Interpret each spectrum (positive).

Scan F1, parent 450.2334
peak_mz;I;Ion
67.0550;10;C5H7+
69.0705;10;C5H9+
79.0548;10;C6H7+
81.0704;32;C6H9+
85.0290;10;C4H5O2+
91.0548;17;C7H7+
93.0704;25;C7H9+
95.0860;16;C7H11+
105.0703;37;C8H9+
107.0859;40;C8H11+
109.0652;17;C7H9O+
109.1014;12;C8H13+
119.0856;37;C9H11+
121.1013;19;C9H13+
123.1170;31;C9H15+
131.0857;15;C10H11+
133.1011;17;C10H13+
139.0755;11;C8H11O2+
145.1012;16;C11H13+
147.1167;95;C11H15+
157.1012;9;C12H13+
165.1273;94;C11H17O+
171.1172;13;C13H15+
173.1329;10;C13H17+
175.1115;9;C12H15O+
183.1379;16;C11H19O2+
187.1481;10;C14H19+
193.1220;22;C12H17O2+
199.1478;10;C15H19+
201.1642;13;C15H21+
207.1372;10;C13H19O2+
217.1225;19;C14H17O2+
229.1430;78;C12H21O4+
235.1323;32;C14H19O3+
253.1433;100;C14H21O4+
405.3145;14;
Interpretation: C20H36NO10+; most likely C20H32O10 as [M+NH4]+. No structure assigned. Energy setting: 27.5.

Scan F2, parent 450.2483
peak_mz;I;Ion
91.0547;3;
107.0494;5;C7H7O+
108.0573;3;
135.0441;2;
136.0518;6;
137.0596;3;
147.0804;5;C10H11O+
151.0752;100;C9H11O2+
152.0786;2;
163.0753;3;
165.0911;8;C10H13O2+
177.0909;8;C11H13O2+
189.0907;2;
191.1066;2;
203.1065;2;
217.1221;4;C14H17O2+
340.1665;13;C21H24O4+•
355.1898;15;C22H27O4+ loss of C2H9NO3
Interpretation: C24H36NO7+; most likely C24H32O7 as [M+NH4]+. No structure assigned. Energy setting: 27.5.
Ranked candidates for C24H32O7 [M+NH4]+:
  49% COc1ccc(CC(CO)C(COC(C)=O)Cc2ccc(OC)c(OC)c2)cc1OC
  51% something else

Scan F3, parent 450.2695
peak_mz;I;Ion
55.0550;32;C4H7+
67.0550;54;C5H7+
69.0342;17;C4H5O+
69.0706;38;C5H9+
79.0549;42;C6H7+
81.0705;98;C6H9+
85.0290;36;C4H5O2+
85.0653;36;C5H9O+
91.0547;28;C7H7+
93.0704;46;C7H9+
95.0495;22;C6H7O+
95.0859;68;C7H11+
97.0652;100;C6H9O+
105.0702;66;C8H9+
107.0860;62;C8H11+
109.0654;20;C7H9O+
109.1015;36;C8H13+
111.0806;19;C7H11O+
119.0856;50;C9H11+
121.1015;46;C9H13+
123.1168;23;C9H15+
127.0389;20;C6H7O3+
133.1011;52;C10H13+
135.1168;26;C10H15+
137.0959;21;C9H13O+
147.1169;45;C11H15+
149.1326;43;C11H17+
151.1117;24;C10H15O+
157.1009;24;C12H13+
159.1171;42;C12H15+
189.1638;54;C14H21+
205.1587;19;C14H21O+
207.1744;25;C14H23O+
217.1588;41;C15H21O+
235.1690;74;C15H23O2+
253.1795;22;C15H25O3+
Interpretation: Ion C21H40NO9+; neutral C21H36O9, RDBE 4; structure open. Energy setting: 27.5.

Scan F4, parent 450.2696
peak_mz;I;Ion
69.0343;21;C4H5O+
79.0547;15;C6H7+
81.0342;17;C5H5O+
81.0705;34;C6H9+
85.0291;25;C4H5O2+
91.0549;14;C7H7+
93.0705;23;C7H9+
95.0860;26;C7H11+
97.0652;20;C6H9O+
105.0703;27;C8H9+
107.0859;23;C8H11+
119.0860;28;C9H11+
121.0287;100;C7H5O2+
121.0650;15;C8H9O+
121.1015;23;C9H13+
122.0319;47;
126.0105;35;
127.0391;14;C6H7O3+
131.0859;17;C10H11+
133.1010;24;C10H13+
135.1168;26;C10H15+
139.1118;21;C9H15O+
145.1014;15;C11H13+
151.0389;23;C8H7O3+
157.1014;35;C12H13+
159.1166;42;C12H15+
177.1279;17;C12H17O+
189.0772;19;
191.1427;25;C13H19O+
199.1481;19;C15H19+
217.1584;72;C15H21O+
223.0385;46;
226.0374;42;
235.1692;97;C15H23O2+
270.0385;19;
288.0496;23;
Interpretation: C21H40NO9+; most likely C21H36O9 as [M+NH4]+. No structure assigned. Energy setting: 27.5.

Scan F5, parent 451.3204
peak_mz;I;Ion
55.0551;14;
67.0549;21;C5H7+
79.0550;20;C6H7+
81.0705;42;C6H9+
91.0548;27;C7H7+
93.0704;45;C7H9+
95.0860;63;C7H11+
105.0702;71;C8H9+
107.0859;73;C8H11+
109.1016;36;C8H13+
119.0857;100;C9H11+
121.1013;47;C9H13+
123.1168;24;C9H15+
131.0856;40;C10H11+
133.1012;50;C10H13+
135.1168;22;C10H15+
143.0857;24;C11H11+
145.1012;73;C11H13+
147.1167;34;C11H15+
157.1012;39;C12H13+
159.1169;58;C12H15+
161.1328;22;C12H17+
171.1167;34;C13H15+
173.1324;43;C13H17+
175.1482;38;C13H19+
185.1325;28;
187.1481;56;C14H19+
189.1636;17;C14H21+
197.1325;17;C15H17+
199.1481;58;C15H19+
201.1637;48;
205.1585;30;
211.1477;16;
213.1633;46;
405.3149;70;C29H41O+ loss of CH2O2
451.3202;68;C30H43O3+ precursor
Interpretation: Level 3: related to the [M+H]+ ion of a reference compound, CC1(C(=O)O)CCC2(C)CCC3(C)C(=C2C1)CC(=O)C1C2(C)CCC(=O)C(C)(C)C2CCC13C, with -H2O (-18.0106 Da). Ion formula C30H43O3+. Probably water lost: an anhydro form, or an in-source dehydration ion of the same compound; the site is not known. The scaffold is a hypothesis. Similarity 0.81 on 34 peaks. Energy setting: 27.5.

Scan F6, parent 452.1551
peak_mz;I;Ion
53.0394;7;C4H5+
55.0187;11;C3H3O+
57.0343;5;C3H5O+
61.0292;6;C2H5O2+
68.9978;2;
69.0342;31;C4H5O+
71.0500;5;C4H7O+
73.0291;9;C3H5O2+
81.0341;31;C5H5O+
85.0290;100;C4H5O2+
87.0082;32;C3H3O3+
91.0395;3;
97.0288;38;C5H5O2+
99.0444;18;C5H7O2+
103.0395;2;
105.0186;31;C3H5O4+
105.0703;2;
108.0448;7;
109.0287;34;C6H5O2+
117.0182;4;
126.0549;4;
127.0390;77;C6H7O3+
129.0182;5;C5H5O4+
145.0494;41;C6H9O4+
147.0288;5;C5H7O5+
159.0287;27;C6H7O5+
177.0397;2;
187.0756;5;C12H11O2+
189.0392;3;
211.0756;2;
213.0391;3;
230.0661;3;
231.0498;12;C9H11O7+
248.0772;3;
Interpretation: C21H26NO10+; most likely C21H22O10 as [M+NH4]+. No structure assigned. Energy setting: 27.5.
Ranked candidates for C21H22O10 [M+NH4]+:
  13% O=C(O)CC(=O)OCC1OC(Oc2ccc(Oc3ccccc3)cc2)C(O)C(O)C1O (in silico)
  4% O=C(O)CC(=O)OCC1OC(Oc2ccc(-c3ccc(O)cc3)cc2)C(O)C(O)C1O (in silico)
  83% something else

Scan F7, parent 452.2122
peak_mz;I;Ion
53.0393;9;C4H5+
55.0186;9;C3H3O+
55.0550;8;C4H7+
59.0500;9;C3H7O+
67.0550;28;C5H7+
69.0341;31;C4H5O+
71.0498;14;C4H7O+
79.0549;23;C6H7+
81.0342;22;C5H5O+
81.0705;63;C6H9+
85.0290;70;C4H5O2+
87.0083;30;C3H3O3+
91.0547;37;C7H7+
93.0704;100;C7H9+
95.0495;9;C6H7O+
97.0287;29;C5H5O2+
99.0446;17;C5H7O2+
105.0186;29;C3H5O4+
105.0703;39;C8H9+
107.0860;32;C8H11+
109.0285;22;C6H5O2+
109.0651;10;C7H9O+
109.1013;11;C8H13+
110.0603;79;
121.1009;8;C9H13+
123.0442;9;C7H7O2+
123.1170;39;C9H15+
127.0391;43;C6H7O3+
133.1011;36;C10H13+
145.0494;26;C6H9O4+
151.1116;57;C10H15O+
159.0296;13;C6H7O5+
169.1230;12;C10H17O2+
181.0487;28;
231.0504;7;C9H11O7+
290.1010;9;
Interpretation: Composition C19H34NO11+; not identified further. Energy setting: 27.5.

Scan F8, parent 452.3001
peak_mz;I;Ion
55.0550;9;C4H7+
67.0549;13;C5H7+
69.0707;8;C5H9+
79.0547;17;C6H7+
81.0704;32;C6H9+
83.0500;21;C5H7O+
91.0548;21;C7H7+
93.0703;37;C7H9+
95.0496;9;C6H7O+
95.0859;25;C7H11+
105.0704;46;C8H9+
107.0860;32;C8H11+
109.0653;12;C7H9O+
109.1016;6;C8H13+
117.0701;15;C9H9+
119.0857;52;C9H11+
121.0648;10;C8H9O+
121.1012;16;C9H13+
131.0852;27;C10H11+
133.1009;31;C10H13+
142.0779;8;
143.0852;14;C11H11+
144.0935;10;C11H12+•
145.1009;11;C11H13+
147.1169;21;C11H15+
149.1324;16;C11H17+
157.1013;20;C12H13+
159.1169;100;C12H15+
161.1326;22;C12H17+
173.1319;9;C13H17+
177.1273;54;C12H17O+
184.9734;5;
189.1638;20;C14H21+
199.1482;18;C15H19+
217.1585;40;C15H21O+
235.1685;13;
Interpretation: C25H42NO6+; most likely C25H38O6 as [M+NH4]+. No structure assigned. Energy setting: 27.5.

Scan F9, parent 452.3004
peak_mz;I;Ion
55.0550;11;C4H7+
67.0548;9;C5H7+
69.0705;6;C5H9+
79.0548;9;C6H7+
81.0704;23;C6H9+
83.0497;21;C5H7O+
91.0546;16;C7H7+
93.0704;29;C7H9+
95.0496;4;C6H7O+
95.0860;23;C7H11+
97.0654;5;C6H9O+
105.0701;32;C8H9+
107.0857;22;C8H11+
109.0651;8;C7H9O+
109.1016;7;C8H13+
117.0701;10;C9H9+
119.0856;37;C9H11+
121.0648;5;C8H9O+
121.1012;11;C9H13+
131.0855;24;C10H11+
133.1012;31;C10H13+
143.0853;9;C11H11+
144.0930;7;
145.1012;9;C11H13+
147.1169;16;C11H15+
149.1325;12;C11H17+
157.1009;18;C12H13+
159.1168;100;C12H15+
161.1326;18;C12H17+
171.1166;5;C13H15+
173.1325;8;C13H17+
177.1272;44;C12H17O+
189.1635;17;C14H21+
199.1480;28;C15H19+
217.1587;42;C15H21O+
235.1693;11;C15H23O2+
Interpretation: Composition C25H42NO6+; not identified further. Energy setting: 27.5.

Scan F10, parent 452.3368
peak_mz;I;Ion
55.0551;12;C4H7+
67.0549;7;C5H7+
69.0706;7;C5H9+
79.0549;7;C6H7+
81.0705;18;C6H9+
83.0497;25;C5H7O+
91.0547;10;C7H7+
93.0704;15;C7H9+
95.0496;2;
95.0860;30;C7H11+
101.0603;5;C5H9O2+
105.0702;47;C8H9+
107.0858;22;C8H11+
109.1014;20;C8H13+
119.0857;38;C9H11+
121.1014;14;C9H13+
123.1166;9;C9H15+
131.0857;2;
133.1012;27;C10H13+
135.1172;3;
145.1005;3;
147.1167;100;C11H15+
149.1330;2;
159.1166;2;
161.1324;17;C12H17+
162.1368;2;
163.1486;8;C12H19+
175.1479;5;C13H19+
177.1630;2;
183.1007;3;
203.1794;100;C15H23+
204.1830;3;
221.1900;3;
Interpretation: C26H46NO5+; most likely C26H42O5 as [M+NH4]+. No structure assigned. Class: Prenol lipids. Energy setting: 27.5.

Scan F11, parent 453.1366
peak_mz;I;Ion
84.0807;1;
204.0763;1;
205.0608;2;
205.0834;3;C10H14NaO3+
206.0443;3;
227.0527;2;C8H12NaO6+
271.0421;4;C9H12NaO8+
367.1366;5;C16H24NaO8+ loss of C3H2O3
391.1339;1;
409.1467;32;C18H26NaO9+ loss of CO2
410.1514;1;
453.1363;100;C19H26NaO11+ precursor
Interpretation: C19H26NaO11+; most likely C19H26O11 as [M+Na]+. No structure assigned. Energy setting: 27.5.

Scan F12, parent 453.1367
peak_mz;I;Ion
147.0439;1;C9H7O2+
189.0896;1;C10H14NaO2+
203.0534;2;C6H12NaO6+
273.1460;1;C15H22NaO3+
453.1366;100;C19H26NaO11+ precursor
Interpretation: Composition C19H26NaO11+; not identified further. Energy setting: 27.5.

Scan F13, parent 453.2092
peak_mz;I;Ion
96.0819;1;
106.0655;1;
114.0918;1;
121.0284;1;C7H5O2+
203.0524;12;C6H12NaO6+
217.1198;2;C12H18NaO2+
273.1458;8;C15H22NaO3+
291.1573;1;C15H24NaO4+
453.2091;100;C21H34NaO9+ precursor
Interpretation: C21H34NaO9+; most likely C21H34O9 as [M+Na]+. No structure assigned. Class: Prenol lipids. Energy setting: 27.5.

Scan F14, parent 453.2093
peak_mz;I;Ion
65.0141;1;
67.0550;1;
79.0546;1;
84.0812;1;
85.0653;1;C5H9O+
91.0546;2;C7H7+
93.0703;1;C7H9+
105.0703;1;C8H9+
107.0861;1;C8H11+
119.0860;1;C9H11+
131.0860;1;
133.1013;1;
147.1163;1;C11H15+
157.1008;2;C12H13+
169.1008;1;
175.1116;3;C12H15O+
177.0547;1;
203.0524;23;C6H12NaO6+
255.9944;1;
273.1458;16;C15H22NaO3+
378.1740;1;
391.6638;1;
398.9440;1;
453.2081;100;C21H34NaO9+ precursor
Interpretation: C21H34NaO9+; most likely C21H34O9 as [M+Na]+. No structure assigned. Energy setting: 27.5.

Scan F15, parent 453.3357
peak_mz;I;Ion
55.0551;19;C4H7+
67.0550;31;C5H7+
69.0706;18;C5H9+
79.0549;23;C6H7+
81.0704;58;C6H9+
83.0497;100;C5H7O+
91.0547;31;C7H7+
93.0702;63;C7H9+
95.0496;18;C6H7O+
95.0860;85;C7H11+
105.0702;63;C8H9+
107.0858;80;C8H11+
109.1013;47;C8H13+
119.0858;77;C9H11+
121.1014;43;C9H13+
123.1170;20;C9H15+
131.0859;29;C10H11+
133.1010;58;C10H13+
135.1169;27;C10H15+
145.1012;54;C11H13+
147.1167;52;C11H15+
149.1331;28;C11H17+
159.1170;59;C12H15+
161.1322;47;C12H17+
163.1487;20;C12H19+
173.1328;22;C13H17+
175.1482;33;C13H19+
177.1640;20;C13H21+
187.1478;35;C14H19+
189.1635;76;C14H21+
201.1635;87;C15H21+
203.1793;35;C15H23+
215.1795;21;C16H23+
217.1592;24;C15H21O+
407.3302;40;C29H43O+ loss of CH2O2
453.3383;52;C30H45O3+ precursor
Interpretation: Composition C30H45O3+; not identified further. Class: Prenol lipids. Energy setting: 27.5.

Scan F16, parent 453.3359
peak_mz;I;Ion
67.0551;23;C5H7+
69.0706;25;C5H9+
81.0705;60;C6H9+
91.0547;23;C7H7+
93.0704;52;C7H9+
95.0860;88;C7H11+
105.0702;74;C8H9+
107.0858;83;C8H11+
109.1015;57;C8H13+
119.0857;100;C9H11+
121.1012;57;C9H13+
123.1170;25;C9H15+
131.0856;35;C10H11+
133.1010;68;C10H13+
135.1167;25;C10H15+
145.1010;67;C11H13+
147.1168;45;C11H15+
159.1169;61;C12H15+
161.1325;29;C12H17+
163.1481;24;C12H19+
173.1324;37;C13H17+
175.1480;46;C13H19+
177.1634;35;C13H21+
187.1479;84;C14H19+
189.1638;89;C14H21+
191.1431;28;C13H19O+
191.1791;21;C14H23+
199.1484;24;C15H19+
201.1637;69;C15H21+
203.1794;71;C15H23+
205.1586;64;C14H21O+
213.1639;24;C16H21+
215.1794;23;C16H23+
219.1747;30;C15H23O+
407.3313;68;C29H43O+ loss of CH2O2
453.3357;47;C30H45O3+ precursor
Interpretation: Composition C30H45O3+; not identified further. Class: Prenol lipids. Energy setting: 27.5.

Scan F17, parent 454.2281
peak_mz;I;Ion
55.9225;3;
57.0345;5;C3H5O+
67.0550;7;C5H7+
69.0342;17;C4H5O+
69.0706;10;C5H9+
70.0658;9;
71.0498;5;C4H7O+
81.0340;9;C5H5O+
81.0704;5;C6H9+
85.0290;46;C4H5O2+
87.0082;26;C3H3O3+
91.0547;6;C7H7+
93.0704;16;C7H9+
95.0861;12;C7H11+
97.0291;17;C5H5O2+
97.0653;11;C6H9O+
99.0446;6;C5H7O2+
105.0185;67;C3H5O4+
107.0859;32;C8H11+
109.0287;15;C6H5O2+
109.1014;19;C8H13+
117.0373;3;
127.0391;37;C6H7O3+
135.1168;73;C10H15+
145.0493;24;C6H9O4+
153.1273;100;C10H17O+
160.9369;4;
171.1374;8;C10H19O2+
193.8682;4;
226.1324;4;
231.0497;19;C9H11O7+
249.0604;27;C9H13O8+
292.0786;5;
Interpretation: C19H36NO11+; most likely C19H32O11 as [M+NH4]+. No structure assigned. Energy setting: 27.5.

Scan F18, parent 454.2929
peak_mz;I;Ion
55.0550;4;C4H7+
57.0343;5;C3H5O+
57.0707;27;C4H9+
62.0608;25;C2H8NO+
67.0549;5;C5H7+
69.0705;4;C5H9+
71.0862;17;C5H11+
81.0705;8;C6H9+
83.0495;2;
83.0860;5;C6H11+
85.1017;9;C6H13+
91.0546;2;
95.0860;13;C7H11+
97.1015;2;
98.9843;7;H4O4P+
105.0701;3;
109.1015;5;C8H13+
119.0854;3;
133.1013;2;
147.1164;6;C11H15+
155.0102;7;C3H8O5P+
203.1793;10;C15H23+
216.0631;2;
282.2788;13;C18H36NO+
313.2733;100;C19H37O3+
314.2781;5;
393.2392;5;
436.2812;3;
Interpretation: lysophosphatidylethanolamine; LPE 16:0; C21H44NO7P; [M+H]+. Energy setting: 27.5.
